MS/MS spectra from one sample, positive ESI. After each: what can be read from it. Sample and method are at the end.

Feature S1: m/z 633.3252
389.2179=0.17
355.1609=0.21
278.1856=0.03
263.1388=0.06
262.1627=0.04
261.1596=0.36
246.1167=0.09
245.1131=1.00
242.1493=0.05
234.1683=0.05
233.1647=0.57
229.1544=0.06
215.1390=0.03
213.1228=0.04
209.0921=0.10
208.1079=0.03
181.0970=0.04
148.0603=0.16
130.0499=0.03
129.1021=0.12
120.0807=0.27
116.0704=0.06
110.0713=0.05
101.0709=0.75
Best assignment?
Fragments: 245.1131 C10H17N2O5+, 101.0709 C4H9N2O+. Likely formula C30H44N6O9 ([M+H]+, ion C30H45N6O9+). Likely class: Polypeptides. Estimated probability 0.97. RT 2.4 min.
Candidates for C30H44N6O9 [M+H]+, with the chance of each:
- CC(C)CC(NC(=O)C(N)Cc1ccccc1)C(=O)NC(CCC(N)=O)C(=O)N1CCCC1C(=O)NC(CCC(=O)O)C(=O)O (in silico): 10%
- CCC(C)C(NC(=O)C(N)Cc1ccccc1)C(=O)NC(CCC(N)=O)C(=O)N1CCCC1C(=O)NC(CCC(=O)O)C(=O)O (in silico): 3%
- none of these: 87%

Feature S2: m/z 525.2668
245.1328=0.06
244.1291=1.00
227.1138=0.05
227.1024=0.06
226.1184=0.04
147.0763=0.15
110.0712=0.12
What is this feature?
The ion is C23H37N6O8+. Likely class: Polypeptides. Estimated probability 0.93. RT 2.1 min.

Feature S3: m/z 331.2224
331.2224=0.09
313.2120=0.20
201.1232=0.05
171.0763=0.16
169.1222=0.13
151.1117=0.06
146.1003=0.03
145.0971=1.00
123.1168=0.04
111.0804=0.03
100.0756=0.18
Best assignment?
Peaks explained: 313.2120 C16H29N2O4+, 145.0971 C6H13N2O2+. Likely formula C16H30N2O5 ([M+H]+, ion C16H31N2O5+). Likely class: Carboxylic acids and derivatives. Estimated probability 0.74. RT 2.5 min.

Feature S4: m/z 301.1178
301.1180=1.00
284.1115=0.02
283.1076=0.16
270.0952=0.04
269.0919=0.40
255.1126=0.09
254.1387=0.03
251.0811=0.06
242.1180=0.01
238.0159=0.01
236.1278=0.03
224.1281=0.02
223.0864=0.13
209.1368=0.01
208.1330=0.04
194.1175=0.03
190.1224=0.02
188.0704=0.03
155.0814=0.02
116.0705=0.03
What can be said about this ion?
The ion is C16H17N2O4+. Estimated probability 0.99. RT 2.6 min.

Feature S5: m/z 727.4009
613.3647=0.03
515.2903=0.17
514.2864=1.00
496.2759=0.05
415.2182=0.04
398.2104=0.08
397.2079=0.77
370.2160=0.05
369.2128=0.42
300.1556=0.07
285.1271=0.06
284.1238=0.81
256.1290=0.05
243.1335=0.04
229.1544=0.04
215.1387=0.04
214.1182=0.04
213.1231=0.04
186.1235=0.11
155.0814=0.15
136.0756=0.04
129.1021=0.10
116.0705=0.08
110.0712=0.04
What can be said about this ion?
Assigned ions: 514.2864 C23H40N5O8+, 284.1238 C12H18N3O5+. Likely formula C32H54N8O11 ([M+H]+, ion C32H55N8O11+). Likely class: Carboxylic acids and derivatives. Estimated probability 0.91. RT 2.7 min.
Candidates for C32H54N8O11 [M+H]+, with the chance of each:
- CCC(C)C(NC(=O)C(CCC(=O)O)NC(=O)CNC(=O)C1CCCN1C(=O)C(NC(=O)C(N)CC(N)=O)C(C)C)C(=O)NC(C(=O)O)C(C)C (in silico): 8%
- CC(C)CC(NC(=O)C(CCC(=O)O)NC(=O)CNC(=O)C1CCCN1C(=O)C(NC(=O)C(N)CC(N)=O)C(C)C)C(=O)NC(C(=O)O)C(C)C (in silico): 3%
- none of these: 89%

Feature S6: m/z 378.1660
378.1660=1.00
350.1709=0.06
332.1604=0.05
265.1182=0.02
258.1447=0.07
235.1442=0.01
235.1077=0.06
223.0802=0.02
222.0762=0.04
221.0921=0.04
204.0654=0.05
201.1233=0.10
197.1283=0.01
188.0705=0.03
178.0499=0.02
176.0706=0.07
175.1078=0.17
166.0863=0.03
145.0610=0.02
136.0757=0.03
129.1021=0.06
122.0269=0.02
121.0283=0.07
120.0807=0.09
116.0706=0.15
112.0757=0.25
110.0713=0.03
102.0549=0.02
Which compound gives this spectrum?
Fragments: 175.1078 C7H15N2O3+, 116.0706 C5H10NO2+, 112.0757 C6H10NO+. The ion is C18H24N3O6+. Likely class: Carboxylic acids and derivatives. Estimated probability 0.98. RT 2.1 min.

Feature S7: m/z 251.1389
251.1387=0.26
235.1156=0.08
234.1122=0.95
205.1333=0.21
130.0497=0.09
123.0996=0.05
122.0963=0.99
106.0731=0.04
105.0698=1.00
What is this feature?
Likely formula C13H18N2O3 ([M+H]+, ion C13H19N2O3+). Likely class: Carboxylic acids and derivatives. Estimated probability 0.98. RT 1.9 min.
Candidates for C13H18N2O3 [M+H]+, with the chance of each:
- 2-amino-5-oxo-5-(2-phenylethylamino)pentanoic acid, NC(CCC(=O)NCCc1ccccc1)C(=O)O (in silico): 23%
- none of these: 77%

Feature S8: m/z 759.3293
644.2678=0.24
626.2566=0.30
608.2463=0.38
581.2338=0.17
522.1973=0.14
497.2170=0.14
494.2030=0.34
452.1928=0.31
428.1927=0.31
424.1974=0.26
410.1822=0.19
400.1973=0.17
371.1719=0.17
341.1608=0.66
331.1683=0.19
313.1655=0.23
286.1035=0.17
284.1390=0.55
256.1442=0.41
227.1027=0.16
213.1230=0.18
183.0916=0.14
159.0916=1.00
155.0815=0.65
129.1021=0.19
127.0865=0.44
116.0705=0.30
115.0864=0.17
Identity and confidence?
Main product ions: 159.0916 C10H11N2+, 155.0815 C7H11N2O2+. Level 4: C33H51N4O16+. RT 2.5 min.

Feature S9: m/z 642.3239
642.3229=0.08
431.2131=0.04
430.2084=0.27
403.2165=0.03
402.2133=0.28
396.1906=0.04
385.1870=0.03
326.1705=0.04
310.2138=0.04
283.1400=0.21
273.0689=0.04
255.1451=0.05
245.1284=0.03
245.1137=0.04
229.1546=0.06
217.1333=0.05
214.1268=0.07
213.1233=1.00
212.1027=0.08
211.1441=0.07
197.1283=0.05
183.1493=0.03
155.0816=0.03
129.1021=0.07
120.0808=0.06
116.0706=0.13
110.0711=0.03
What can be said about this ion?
Main product ions: 430.2084 C21H28N5O5+, 229.1546 C11H21N2O3+, 213.1233 C10H17N2O3+, 212.1027 C9H14N3O3+, 211.1441 C11H19N2O2+, 116.0706 C5H10NO2+. Likely formula C31H43N7O8 ([M+H]+, ion C31H44N7O8+). Likely class: Polypeptides. Estimated probability 0.99. RT 2.6 min.

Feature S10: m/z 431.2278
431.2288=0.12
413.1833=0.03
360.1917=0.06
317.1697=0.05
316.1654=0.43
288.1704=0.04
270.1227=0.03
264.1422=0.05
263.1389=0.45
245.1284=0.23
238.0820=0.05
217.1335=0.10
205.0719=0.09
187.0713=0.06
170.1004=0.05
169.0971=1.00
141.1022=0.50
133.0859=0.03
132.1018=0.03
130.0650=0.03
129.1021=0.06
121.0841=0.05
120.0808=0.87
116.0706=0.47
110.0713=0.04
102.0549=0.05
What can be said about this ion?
Likely formula C22H30N4O5 ([M+H]+, ion C22H31N4O5+). Likely class: Polypeptides. Estimated probability 0.97. RT 2.5 min.
Candidates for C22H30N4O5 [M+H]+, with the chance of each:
- CC(N)C(=O)N1CCCC1C(=O)NC(Cc1ccccc1)C(=O)N1CCCC1C(=O)O (in silico): 22%
- none of these: 78%

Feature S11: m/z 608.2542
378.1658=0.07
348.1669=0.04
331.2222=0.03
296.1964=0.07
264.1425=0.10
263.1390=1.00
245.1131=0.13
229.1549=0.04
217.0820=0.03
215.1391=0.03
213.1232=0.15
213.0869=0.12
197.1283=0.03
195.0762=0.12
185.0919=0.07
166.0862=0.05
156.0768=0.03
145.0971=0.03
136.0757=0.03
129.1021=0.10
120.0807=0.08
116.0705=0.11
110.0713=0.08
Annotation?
Likely formula C27H37N5O11 ([M+H]+, ion C27H38N5O11+). Likely class: Polypeptides. Estimated probability 0.97. RT 2.5 min.
Candidates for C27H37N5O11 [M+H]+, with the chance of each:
- CC(O)C(NC(=O)C(N)CCC(=O)O)C(=O)NC(CC(=O)O)C(=O)N1CCCC1C(=O)NC(Cc1ccccc1)C(=O)O (in silico): 14%
- none of these: 86%

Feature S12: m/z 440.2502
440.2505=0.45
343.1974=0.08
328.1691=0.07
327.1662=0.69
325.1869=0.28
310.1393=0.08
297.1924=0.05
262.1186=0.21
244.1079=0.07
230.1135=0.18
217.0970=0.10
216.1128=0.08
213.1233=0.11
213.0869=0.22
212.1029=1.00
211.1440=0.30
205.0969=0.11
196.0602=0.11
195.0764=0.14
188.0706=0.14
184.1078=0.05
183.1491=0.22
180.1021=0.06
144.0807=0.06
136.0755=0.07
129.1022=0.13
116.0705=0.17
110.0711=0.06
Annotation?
Main product ions: 327.1662 C14H23N4O5+, 212.1029 C9H14N3O3+. Likely formula C20H33N5O6 ([M+H]+, ion C20H34N5O6+). Estimated probability 0.92. RT 1.7 min.
Candidates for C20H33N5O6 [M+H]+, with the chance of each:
- CCC(C)C(N)C(=O)N1CCCC1C(=O)NC(CC(N)=O)C(=O)N1CCCC1C(=O)O (in silico): 7%
- CC(C)CC(N)C(=O)N1CCCC1C(=O)NC(CC(N)=O)C(=O)N1CCCC1C(=O)O (in silico): 5%
- none of these: 88%

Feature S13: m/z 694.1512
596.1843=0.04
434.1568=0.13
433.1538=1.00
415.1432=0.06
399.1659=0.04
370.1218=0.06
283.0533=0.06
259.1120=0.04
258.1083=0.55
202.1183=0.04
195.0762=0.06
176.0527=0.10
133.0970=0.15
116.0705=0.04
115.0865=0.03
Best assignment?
Assigned ions: 596.1843 C22H35N3O14P+, 202.1183 C8H16N3O3+, 195.0762 C9H11N2O3+, 176.0527 C10H10NS+, 133.0970 C5H13N2O2+, 116.0705 C5H10NO2+. Formula C22H36N3O18PS ([M+H]+), rings plus double bonds: 7. No structure assigned. RT 1.5 min.

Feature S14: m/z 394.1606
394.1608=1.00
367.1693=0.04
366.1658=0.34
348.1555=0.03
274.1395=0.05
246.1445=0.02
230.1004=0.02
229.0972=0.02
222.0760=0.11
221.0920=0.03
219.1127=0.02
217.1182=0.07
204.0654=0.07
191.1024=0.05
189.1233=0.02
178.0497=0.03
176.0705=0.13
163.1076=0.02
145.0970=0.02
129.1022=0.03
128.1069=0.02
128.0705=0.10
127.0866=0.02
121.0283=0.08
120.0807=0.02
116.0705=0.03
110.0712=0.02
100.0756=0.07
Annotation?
The ion is C18H24N3O7+. Estimated probability 1.00. RT 2.1 min.

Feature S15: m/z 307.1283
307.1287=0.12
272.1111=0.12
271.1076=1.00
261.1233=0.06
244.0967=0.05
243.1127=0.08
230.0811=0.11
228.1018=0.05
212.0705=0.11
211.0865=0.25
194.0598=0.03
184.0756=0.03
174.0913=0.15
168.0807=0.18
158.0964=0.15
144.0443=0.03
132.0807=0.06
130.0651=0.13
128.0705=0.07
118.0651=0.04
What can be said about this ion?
The ion is C15H19N2O5+. Estimated probability 0.96. RT 2.3 min.

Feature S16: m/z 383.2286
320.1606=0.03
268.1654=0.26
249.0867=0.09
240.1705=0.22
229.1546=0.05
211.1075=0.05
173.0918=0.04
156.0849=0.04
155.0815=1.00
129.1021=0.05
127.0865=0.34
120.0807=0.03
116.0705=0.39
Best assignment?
Likely formula C18H30N4O5 ([M+H]+, ion C18H31N4O5+). Likely class: Polypeptides. Estimated probability 0.98. RT 2.1 min.
Candidates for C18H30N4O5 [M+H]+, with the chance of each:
- CCC(C)C(NC(=O)C1CCCN1C(=O)CN)C(=O)N1CCCC1C(=O)O: 16%
- CC(C)CC(NC(=O)C1CCCN1C(=O)CN)C(=O)N1CCCC1C(=O)O (in silico): 4%
- none of these: 80%

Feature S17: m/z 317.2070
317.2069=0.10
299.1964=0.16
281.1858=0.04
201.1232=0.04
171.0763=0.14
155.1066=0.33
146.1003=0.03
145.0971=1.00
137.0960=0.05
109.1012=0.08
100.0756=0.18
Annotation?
Likely formula C15H28N2O5 ([M+H]+, ion C15H29N2O5+). Likely class: Carboxylic acids and derivatives. Estimated probability 0.85. RT 2.1 min.

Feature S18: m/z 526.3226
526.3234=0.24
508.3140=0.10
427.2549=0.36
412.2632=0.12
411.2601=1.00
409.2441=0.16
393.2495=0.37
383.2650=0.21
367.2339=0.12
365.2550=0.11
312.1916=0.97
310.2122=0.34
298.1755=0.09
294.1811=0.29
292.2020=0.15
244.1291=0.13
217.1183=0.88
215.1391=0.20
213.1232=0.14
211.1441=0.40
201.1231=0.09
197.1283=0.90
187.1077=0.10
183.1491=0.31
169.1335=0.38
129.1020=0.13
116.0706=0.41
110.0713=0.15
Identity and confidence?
Fragment formulas: 411.2601 C20H35N4O5+, 312.1916 C15H26N3O4+. Likely formula C25H43N5O7 ([M+H]+, ion C25H44N5O7+). Likely class: Polypeptides. Estimated probability 0.98. RT 2.3 min.

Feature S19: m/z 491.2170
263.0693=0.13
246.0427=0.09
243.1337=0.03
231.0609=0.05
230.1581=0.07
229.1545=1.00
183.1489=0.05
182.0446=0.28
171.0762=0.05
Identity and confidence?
Assigned ions: 246.0427 C9H12NO5S+, 231.0609 C8H11N2O6+, 229.1545 C11H21N2O3+, 183.1489 C10H19N2O+, 182.0446 C8H8NO4+, 171.0762 C7H11N2O3+. The ion is C20H35N4O8S+. Likely class: Polypeptides. Estimated probability 0.99. RT 1.5 min.

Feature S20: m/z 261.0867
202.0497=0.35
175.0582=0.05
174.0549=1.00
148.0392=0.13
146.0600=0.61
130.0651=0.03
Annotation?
Best ion formula, uncertain: C13H13N2O4+. Estimated probability 0.75. RT 2.2 min.

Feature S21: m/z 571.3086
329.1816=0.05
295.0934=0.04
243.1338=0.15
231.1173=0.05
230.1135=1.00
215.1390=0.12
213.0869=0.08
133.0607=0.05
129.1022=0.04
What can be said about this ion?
Likely formula C25H42N6O9 ([M+H]+, ion C25H43N6O9+). Likely class: Polypeptides. Estimated probability 0.98. RT 1.9 min.
Candidates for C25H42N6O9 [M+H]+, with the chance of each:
- CCC(C)C(NC(=O)C(N)CCC(=O)O)C(=O)NC(C(=O)N1CCCC1C(=O)NC(CC(N)=O)C(=O)O)C(C)C: 49%
- none of these: 51%

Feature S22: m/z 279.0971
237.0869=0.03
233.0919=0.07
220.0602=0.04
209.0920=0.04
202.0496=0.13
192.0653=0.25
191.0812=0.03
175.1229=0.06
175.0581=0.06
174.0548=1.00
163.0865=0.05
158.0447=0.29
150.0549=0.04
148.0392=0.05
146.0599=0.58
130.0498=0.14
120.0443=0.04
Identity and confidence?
Likely formula C13H14N2O5 ([M+H]+, ion C13H15N2O5+). Likely class: Organooxygen compounds. Estimated probability 0.98. RT 2.3 min.
Candidates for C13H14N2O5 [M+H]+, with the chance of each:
- 2-acetamido-4-(2-formamidophenyl)-4-oxobutanoic acid, CC(=O)NC(CC(=O)c1ccccc1NC=O)C(=O)O (in silico): 15%
- CC(=O)C(=O)NC(CC(=O)c1ccccc1N)C(=O)O: 5%
- none of these: 80%

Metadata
Sample origin: Streptomyces sp.
Mass spectrometer: Q Exactive
Time: 14 days
Extract: methanol
Method: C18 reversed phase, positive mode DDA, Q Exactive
Medium: ISP-2 agar
Material: culture extract
Title: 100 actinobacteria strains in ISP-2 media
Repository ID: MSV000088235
